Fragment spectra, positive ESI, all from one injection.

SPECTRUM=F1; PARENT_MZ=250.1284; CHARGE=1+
1) 72.0810 (205) = C4H10N+
2) 74.0602 (55) = C3H8NO+
3) 84.0808 (87) = C5H10N+
4) 118.0861 (100) = C5H12NO2+
5) 120.0654 (54) = C4H10NO3+
6) 126.0218 (75)
7) 130.0861 (44) = C6H12NO2+
8) 131.0576 (98)
9) 150.0912 (55) = C9H12NO+
10) 168.1018 (165) = C9H14NO2+ loss of CH6O4
11) 186.1123 (834) = C9H16NO3+ loss of CH2O2 + H2O
12) 187.1158 (93)
13) 189.0241 (43)
14) 196.0966 (100) = C10H14NO3+ loss of 3 H2O
15) 204.1229 (246) = C9H18NO4+ loss of CH2O2
16) 214.1072 (417) = C10H16NO4+ loss of 2 H2O
17) 215.1107 (51)
18) 232.1178 (999) = C10H18NO5+ loss of H2O
19) 233.1211 (132)
20) 250.1284 (91) = C10H20NO6+ precursor
Ion formula C10H20NO6+; adduct and structure open. Likely class: Carboxylic acids and derivatives. Elutes at 20 s.

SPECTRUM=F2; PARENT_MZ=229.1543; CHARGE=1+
1) 58.0656 (18) = C3H8N+
2) 60.0812 (34) = C3H10N+
3) 69.0338 (50) = C4H5O+
4) 70.0654 (201) = C4H8N+
5) 72.0809 (22) = C4H10N+
6) 84.0808 (18) = C5H10N+
7) 97.0283 (88) = C5H5O2+
8) 100.0756 (432) = C5H10NO+
9) 112.0504 (221)
10) 114.0912 (42) = C6H12NO+
11) 116.0705 (24) = C5H10NO2+
12) 124.0756 (21) = C7H10NO+
13) 132.0654 (25) = C5H10NO3+ loss of C6H11N
14) 142.0862 (147) = C7H12NO2+ loss of C4H9NO
15) 171.0759 (18) = C7H11N2O3+ loss of C4H10
16) 196.0602 (39)
17) 213.1594 (27)
18) 229.1545 (999) = C11H21N2O3+ precursor
Ion formula C11H21N2O3+; adduct and structure open. Elutes at 20 s.
Candidates, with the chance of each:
- 0.15 C[N+](C)(C)CCC(=O)N1CCCC1C(=O)O as [M]+ (in silico)
- 0.04 Tmap, CC(C(=O)N1CCCC1C(=O)[O-])[N+](C)(C)C as [M]+
- 0.81 none of these

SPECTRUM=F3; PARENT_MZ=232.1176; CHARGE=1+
1) 70.0654 (60) = C4H8N+
2) 72.0810 (156) = C4H10N+
3) 86.0964 (999) = C5H12N+
4) 88.0392 (60) = C3H6NO2+
5) 116.0704 (184) = C5H10NO2+
6) 120.0654 (51) = C4H10NO3+
7) 171.0763 (50)
8) 186.1122 (91) = C9H16NO3+ loss of CH2O2
9) 196.0602 (103)
Ion formula C10H18NO5+; adduct and structure open. Likely class: Carboxylic acids and derivatives. Elutes at 21 s.

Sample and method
Source: Mus musculus
Instrument: Q Exactive
Study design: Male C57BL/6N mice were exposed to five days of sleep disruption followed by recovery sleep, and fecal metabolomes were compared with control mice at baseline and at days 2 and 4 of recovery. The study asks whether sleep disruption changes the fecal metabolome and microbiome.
Material: feces
Strain: C57BL/6N
Method: C18 UHPLC, Q Exactive, positive mode
Project: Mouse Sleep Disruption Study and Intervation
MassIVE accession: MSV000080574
